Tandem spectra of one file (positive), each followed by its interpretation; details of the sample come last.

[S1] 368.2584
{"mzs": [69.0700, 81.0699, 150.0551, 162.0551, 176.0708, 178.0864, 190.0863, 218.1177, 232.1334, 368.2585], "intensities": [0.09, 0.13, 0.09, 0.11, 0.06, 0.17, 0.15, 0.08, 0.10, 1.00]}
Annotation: Composition C24H34NO2+; not identified further. (p = 1.00).
Peak formulas, by exact mass: 69.0700 C5H9+; 81.0699 C6H9+; 150.0551 C8H8NO2+; 162.0551 C9H8NO2+; 176.0708 C10H10NO2+; 178.0864 C10H12NO2+; 190.0863 C11H12NO2+; 218.1177 C13H16NO2+; 232.1334 C14H18NO2+; 368.2585 C24H34NO2+ (precursor)

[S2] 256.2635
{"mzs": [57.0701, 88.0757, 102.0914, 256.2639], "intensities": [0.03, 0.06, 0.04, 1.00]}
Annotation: C16H34NO+; most likely C16H33NO as [M+H]+. No structure assigned. (p = 0.98).
Peak formulas, by exact mass: 57.0701 C4H9+; 88.0757 C4H10NO+; 102.0914 C5H12NO+; 256.2639 C16H34NO+ (precursor)
Chance of each structure for C16H33NO [M+H]+: 44% Palmitamide, CCCCCCCCCCCCCCCC(N)=O; 4% 4-Dodecylmorpholine, CCCCCCCCCCCCN1CCOCC1; 52% other

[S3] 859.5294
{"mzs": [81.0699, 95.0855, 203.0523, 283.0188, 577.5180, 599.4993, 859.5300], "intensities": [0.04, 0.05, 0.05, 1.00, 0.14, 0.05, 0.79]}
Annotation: C43H81NaO13P+; most likely C43H81O13P as [M+Na]+. No structure assigned. Class: Glycerophospholipids. (p = 0.95).
Peak formulas, by exact mass: 81.0699 C6H9+; 95.0855 C7H11+; 203.0523 C6H12NaO6+; 283.0188 C6H13NaO9P+; 599.4993 C37H68NaO4+; 859.5300 C43H81NaO13P+ (precursor)

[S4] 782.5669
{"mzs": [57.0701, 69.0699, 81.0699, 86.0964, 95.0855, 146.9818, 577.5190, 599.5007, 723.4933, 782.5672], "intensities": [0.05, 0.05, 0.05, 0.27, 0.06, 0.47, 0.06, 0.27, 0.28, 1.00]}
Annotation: Ion formula probably C42H82NNaO8P+. (p = 0.64).
Peak formulas, by exact mass: 57.0701 C4H9+; 69.0699 C5H9+; 81.0699 C6H9+; 86.0964 C5H12N+; 95.0855 C7H11+; 146.9818 C2H5NaO4P+; 577.5190 C37H69O4+; 599.5007 C37H68NaO4+; 723.4933 C39H73NaO8P+ loss of C3H9N; 782.5672 C42H82NNaO8P+ (precursor)

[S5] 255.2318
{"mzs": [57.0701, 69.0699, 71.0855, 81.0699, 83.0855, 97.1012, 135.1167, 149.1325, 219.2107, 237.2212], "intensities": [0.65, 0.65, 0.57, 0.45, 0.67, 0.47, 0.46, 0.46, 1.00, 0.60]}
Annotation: Composition C16H31O2+; not identified further. Class: Fatty Acyls. (p = 1.00).
Peak formulas, by exact mass: 57.0701 C4H9+; 69.0699 C5H9+; 71.0855 C5H11+; 81.0699 C6H9+; 83.0855 C6H11+; 97.1012 C7H13+; 135.1167 C10H15+; 219.2107 C16H27+ loss of 2 H2O; 237.2212 C16H29O+ loss of H2O

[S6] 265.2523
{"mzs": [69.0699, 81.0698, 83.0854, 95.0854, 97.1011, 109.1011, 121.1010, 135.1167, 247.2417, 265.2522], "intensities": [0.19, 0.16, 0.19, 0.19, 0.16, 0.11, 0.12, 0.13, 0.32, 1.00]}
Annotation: Composition C18H33O+; not identified further. Class: Fatty Acyls. (p = 1.00).
Peak formulas, by exact mass: 69.0699 C5H9+; 81.0698 C6H9+; 83.0854 C6H11+; 95.0854 C7H11+; 97.1011 C7H13+; 109.1011 C8H13+; 121.1010 C9H13+; 135.1167 C10H15+; 247.2417 C18H31+ loss of H2O; 265.2522 C18H33O+ (precursor)

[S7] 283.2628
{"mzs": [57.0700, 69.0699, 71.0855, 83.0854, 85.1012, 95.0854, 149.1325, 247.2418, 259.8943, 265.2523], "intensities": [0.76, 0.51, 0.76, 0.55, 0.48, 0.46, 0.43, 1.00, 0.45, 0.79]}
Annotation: Composition C18H35O2+; not identified further. Class: Fatty Acyls. (p = 1.00).
Peak formulas, by exact mass: 57.0700 C4H9+; 69.0699 C5H9+; 71.0855 C5H11+; 83.0854 C6H11+; 85.1012 C6H13+; 95.0854 C7H11+; 149.1325 C11H17+; 247.2418 C18H31+ loss of 2 H2O; 265.2523 C18H33O+ loss of H2O

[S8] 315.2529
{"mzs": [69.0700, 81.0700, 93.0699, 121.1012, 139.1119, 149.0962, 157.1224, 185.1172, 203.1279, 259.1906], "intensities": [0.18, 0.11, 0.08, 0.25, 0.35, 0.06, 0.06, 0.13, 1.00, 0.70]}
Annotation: [M+H]+, C18H34O4, CCCCOC(=O)CCCCCCCCC(=O)OCCCC, Dibutyl sebacate [level 2]. (Lipids and lipid-like molecules > Fatty Acyls).
Peak formulas, by exact mass: 69.0700 C5H9+; 81.0700 C6H9+; 93.0699 C7H9+; 121.1012 C9H13+; 139.1119 C9H15O+; 149.0962 C10H13O+; 157.1224 C9H17O2+; 185.1172 C10H17O3+; 203.1279 C10H19O4+; 259.1906 C14H27O4+ loss of C4H8

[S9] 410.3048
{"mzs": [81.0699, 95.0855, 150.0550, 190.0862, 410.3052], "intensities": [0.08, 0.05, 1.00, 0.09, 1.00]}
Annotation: C27H40NO2+; most likely C27H39NO2 as [M+H]+. No structure assigned. (p = 0.98).
Peak formulas, by exact mass: 81.0699 C6H9+; 95.0855 C7H11+; 150.0550 C8H8NO2+; 190.0862 C11H12NO2+; 410.3052 C27H40NO2+ (precursor)
Chance of each structure for C27H39NO2 [M+H]+: 21% CC(C)=CCCC(C)=CCCC(C)=CCCC1(C)CCc2cc(N=O)cc(C)c2O1; 10% CC(C)=CCCC(C)=CCCC(C)=CCCC(C)=CCc1cc(C(=O)O)ccc1N (in silico); 7% 4-[bis[(2E)-3,7-dimethylocta-2,6-dienyl]amino]benzoic acid, CC(C)=CCCC(C)=CCN(CC=C(C)CCC=C(C)C)c1ccc(C(=O)O)cc1; 5% 3-[bis[(2E)-3,7-dimethylocta-2,6-dienyl]amino]benzoic acid, CC(C)=CCCC(C)=CCN(CC=C(C)CCC=C(C)C)c1cccc(C(=O)O)c1; 57% other

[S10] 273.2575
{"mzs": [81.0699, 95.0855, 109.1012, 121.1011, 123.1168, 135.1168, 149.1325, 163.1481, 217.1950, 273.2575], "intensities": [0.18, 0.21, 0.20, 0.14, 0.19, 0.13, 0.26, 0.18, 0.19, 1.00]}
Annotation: Composition C20H33+; not identified further. (p = 1.00).
Peak formulas, by exact mass: 81.0699 C6H9+; 95.0855 C7H11+; 109.1012 C8H13+; 121.1011 C9H13+; 123.1168 C9H15+; 135.1168 C10H15+; 149.1325 C11H17+; 163.1481 C12H19+; 217.1950 C16H25+ loss of C4H8; 273.2575 C20H33+ (precursor)

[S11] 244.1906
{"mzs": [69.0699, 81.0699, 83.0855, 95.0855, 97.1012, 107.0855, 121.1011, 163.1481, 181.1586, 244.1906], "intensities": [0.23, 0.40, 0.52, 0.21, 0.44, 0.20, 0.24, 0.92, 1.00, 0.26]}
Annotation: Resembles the [M+H]+ spectrum of Brassylic acid (O=C(O)CCCCCCCCCCCC(=O)O, m/z 245.1747); the precursor differs by +HN -O. Formula C13H25NO3, [M+H]+. The link is tentative.
Peak formulas, by exact mass: 69.0699 C5H9+; 81.0699 C6H9+; 83.0855 C6H11+; 95.0855 C7H11+; 97.1012 C7H13+; 107.0855 C8H11+; 121.1011 C9H13+; 163.1481 C12H19+ loss of CH7NO3; 181.1586 C12H21O+ loss of CH5NO2; 244.1906 C13H26NO3+ (precursor)

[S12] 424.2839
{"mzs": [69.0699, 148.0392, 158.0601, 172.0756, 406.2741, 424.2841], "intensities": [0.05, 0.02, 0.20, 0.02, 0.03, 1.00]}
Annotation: Ion formula probably C27H38NO3+. (p = 0.67).
Peak formulas, by exact mass: 69.0699 C5H9+; 148.0392 C8H6NO2+; 158.0601 C10H8NO+; 172.0756 C11H10NO+; 406.2741 C27H36NO2+ loss of H2O; 424.2841 C27H38NO3+ (precursor)

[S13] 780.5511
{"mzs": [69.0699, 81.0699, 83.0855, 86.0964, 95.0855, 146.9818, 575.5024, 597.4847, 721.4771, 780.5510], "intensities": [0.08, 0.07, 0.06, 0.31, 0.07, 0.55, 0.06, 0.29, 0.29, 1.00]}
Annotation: Composition C42H80NNaO8P+; not identified further. Class: Glycerophospholipids. (p = 0.96).
Peak formulas, by exact mass: 69.0699 C5H9+; 81.0699 C6H9+; 83.0855 C6H11+; 86.0964 C5H12N+; 95.0855 C7H11+; 146.9818 C2H5NaO4P+; 721.4771 C39H71NaO8P+ loss of C3H9N; 780.5510 C42H80NNaO8P+ (precursor)

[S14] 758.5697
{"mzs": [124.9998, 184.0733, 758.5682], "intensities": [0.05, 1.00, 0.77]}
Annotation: Lipid PC 34:2 (C42H80NO8P, [M+H]+); chains and positions are not fixed. (p = 0.96).
Peak formulas, by exact mass: 124.9998 C2H6O4P+; 184.0733 C5H15NO4P+; 758.5682 C42H81NO8P+ (precursor)

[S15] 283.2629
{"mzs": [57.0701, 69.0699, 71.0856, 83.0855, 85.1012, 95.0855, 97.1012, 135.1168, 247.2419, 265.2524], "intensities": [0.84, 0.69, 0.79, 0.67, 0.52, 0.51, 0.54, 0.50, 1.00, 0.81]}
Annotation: Composition C18H35O2+; not identified further. Class: Fatty Acyls. (p = 0.99).
Peak formulas, by exact mass: 57.0701 C4H9+; 69.0699 C5H9+; 71.0856 C5H11+; 83.0855 C6H11+; 85.1012 C6H13+; 95.0855 C7H11+; 97.1012 C7H13+; 135.1168 C10H15+; 247.2419 C18H31+ loss of 2 H2O; 265.2524 C18H33O+ loss of H2O

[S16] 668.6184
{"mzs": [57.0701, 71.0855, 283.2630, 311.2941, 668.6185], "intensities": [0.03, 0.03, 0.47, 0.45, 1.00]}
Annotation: Ion formula probably C41H82NO5+.
Peak formulas, by exact mass: 57.0701 C4H9+; 71.0855 C5H11+; 283.2630 C18H35O2+; 311.2941 C20H39O2+; 668.6185 C41H82NO5+ (precursor)

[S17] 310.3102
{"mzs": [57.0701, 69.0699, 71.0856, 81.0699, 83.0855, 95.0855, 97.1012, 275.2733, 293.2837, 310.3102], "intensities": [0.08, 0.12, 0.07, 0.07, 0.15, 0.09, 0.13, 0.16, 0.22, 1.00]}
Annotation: Composition C20H40NO+; not identified further. (p = 1.00).
Peak formulas, by exact mass: 57.0701 C4H9+; 69.0699 C5H9+; 71.0856 C5H11+; 81.0699 C6H9+; 83.0855 C6H11+; 95.0855 C7H11+; 97.1012 C7H13+; 275.2733 C20H35+ loss of H2O + NH3; 293.2837 C20H37O+ loss of NH3; 310.3102 C20H40NO+ (precursor)

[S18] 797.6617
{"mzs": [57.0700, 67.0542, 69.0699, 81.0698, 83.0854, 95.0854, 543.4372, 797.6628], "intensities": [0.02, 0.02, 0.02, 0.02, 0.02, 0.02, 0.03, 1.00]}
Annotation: C49H90NaO6+; most likely C49H90O6 as [M+Na]+. No structure assigned. Class: Glycerolipids. (p = 0.96).
Peak formulas, by exact mass: 57.0700 C4H9+; 67.0542 C5H7+; 69.0699 C5H9+; 81.0698 C6H9+; 83.0854 C6H11+; 95.0854 C7H11+; 543.4372 C33H60NaO4+; 797.6628 C49H90NaO6+ (precursor)

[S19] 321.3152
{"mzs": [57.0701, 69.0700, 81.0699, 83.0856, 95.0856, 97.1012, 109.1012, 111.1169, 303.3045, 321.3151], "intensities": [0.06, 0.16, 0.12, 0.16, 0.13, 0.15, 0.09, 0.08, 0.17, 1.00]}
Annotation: Composition C22H41O+; not identified further. Possibly formed in the source. (p = 1.00).
Peak formulas, by exact mass: 57.0701 C4H9+; 69.0700 C5H9+; 81.0699 C6H9+; 83.0856 C6H11+; 95.0856 C7H11+; 97.1012 C7H13+; 109.1012 C8H13+; 111.1169 C8H15+; 303.3045 C22H39+ loss of H2O; 321.3151 C22H41O+ (precursor)

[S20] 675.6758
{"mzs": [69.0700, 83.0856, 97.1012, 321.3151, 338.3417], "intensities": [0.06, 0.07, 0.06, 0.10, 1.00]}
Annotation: Composition C44H87N2O2+; not identified further. Class: Fatty Acyls. (p = 0.99).
Peak formulas, by exact mass: 69.0700 C5H9+; 83.0856 C6H11+; 97.1012 C7H13+; 321.3151 C22H41O+; 338.3417 C22H44NO+

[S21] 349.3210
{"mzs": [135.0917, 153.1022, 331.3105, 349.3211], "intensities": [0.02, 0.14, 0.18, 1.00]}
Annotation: Composition C22H41N2O+; not identified further. (p = 0.98).
Peak formulas, by exact mass: 135.0917 C8H11N2+; 153.1022 C8H13N2O+; 331.3105 C22H39N2+ loss of H2O; 349.3211 C22H41N2O+ (precursor)

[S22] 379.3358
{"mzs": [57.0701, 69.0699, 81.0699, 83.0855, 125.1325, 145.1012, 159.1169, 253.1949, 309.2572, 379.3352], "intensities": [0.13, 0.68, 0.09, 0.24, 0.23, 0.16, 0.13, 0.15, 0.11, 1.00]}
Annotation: Composition C28H43+; not identified further. (p = 1.00).
Peak formulas, by exact mass: 57.0701 C4H9+; 69.0699 C5H9+; 81.0699 C6H9+; 83.0855 C6H11+; 125.1325 C9H17+; 145.1012 C11H13+; 159.1169 C12H15+; 253.1949 C19H25+; 309.2572 C23H33+ loss of C5H10; 379.3352 C28H43+ (precursor)

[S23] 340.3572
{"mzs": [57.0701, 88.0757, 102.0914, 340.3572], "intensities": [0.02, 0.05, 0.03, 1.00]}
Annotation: C22H46NO+; most likely C22H45NO as [M+H]+. No structure assigned. (p = 0.99).
Peak formulas, by exact mass: 57.0701 C4H9+; 88.0757 C4H10NO+; 102.0914 C5H12NO+; 340.3572 C22H46NO+ (precursor)
Chance of each structure for C22H45NO [M+H]+: 10% Docosanamide, CCCCCCCCCCCCCCCCCCCCCC(N)=O; 7% 4-octadecylmorpholine, CCCCCCCCCCCCCCCCCCN1CCOCC1; 83% other

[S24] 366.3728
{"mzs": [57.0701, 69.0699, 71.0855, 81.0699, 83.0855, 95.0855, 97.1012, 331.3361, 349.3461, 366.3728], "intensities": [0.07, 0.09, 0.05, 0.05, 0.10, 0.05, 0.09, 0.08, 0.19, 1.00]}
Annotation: Composition C24H48NO+; not identified further. (p = 0.99).
Peak formulas, by exact mass: 57.0701 C4H9+; 69.0699 C5H9+; 71.0855 C5H11+; 81.0699 C6H9+; 83.0855 C6H11+; 95.0855 C7H11+; 97.1012 C7H13+; 331.3361 C24H43+ loss of H2O + NH3; 349.3461 C24H45O+ loss of NH3; 366.3728 C24H48NO+ (precursor)

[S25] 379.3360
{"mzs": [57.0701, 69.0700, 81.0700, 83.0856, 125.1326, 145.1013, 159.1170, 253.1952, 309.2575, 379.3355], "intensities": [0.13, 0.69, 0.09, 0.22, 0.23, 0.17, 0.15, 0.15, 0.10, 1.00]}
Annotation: Composition C28H43+; not identified further. (p = 1.00).
Peak formulas, by exact mass: 57.0701 C4H9+; 69.0700 C5H9+; 81.0700 C6H9+; 83.0856 C6H11+; 125.1326 C9H17+; 145.1013 C11H13+; 159.1170 C12H15+; 253.1952 C19H25+; 309.2575 C23H33+ loss of C5H10; 379.3355 C28H43+ (precursor)

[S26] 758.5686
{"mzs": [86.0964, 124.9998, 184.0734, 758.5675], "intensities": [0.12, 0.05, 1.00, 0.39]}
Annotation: Lipid PC 34:2 (C42H80NO8P, [M+H]+); chains and positions are not fixed. (p = 0.98).
Peak formulas, by exact mass: 86.0964 C5H12N+; 124.9998 C2H6O4P+; 184.0734 C5H15NO4P+; 758.5675 C42H81NO8P+ (precursor)

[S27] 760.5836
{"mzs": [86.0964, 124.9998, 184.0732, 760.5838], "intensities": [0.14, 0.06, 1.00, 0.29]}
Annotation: Lipid: PC 34:1 (C42H82NO8P, [M+H]+).
Peak formulas, by exact mass: 86.0964 C5H12N+; 124.9998 C2H6O4P+; 184.0732 C5H15NO4P+; 760.5838 C42H83NO8P+ (precursor)

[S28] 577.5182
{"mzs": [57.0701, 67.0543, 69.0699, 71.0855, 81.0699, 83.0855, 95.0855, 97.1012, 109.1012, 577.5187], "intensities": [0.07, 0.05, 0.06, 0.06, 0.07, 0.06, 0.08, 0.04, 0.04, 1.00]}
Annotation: Composition C37H69O4+; not identified further. (p = 1.00).
Peak formulas, by exact mass: 57.0701 C4H9+; 67.0543 C5H7+; 69.0699 C5H9+; 71.0855 C5H11+; 81.0699 C6H9+; 83.0855 C6H11+; 95.0855 C7H11+; 97.1012 C7H13+; 109.1012 C8H13+; 577.5187 C37H69O4+ (precursor)
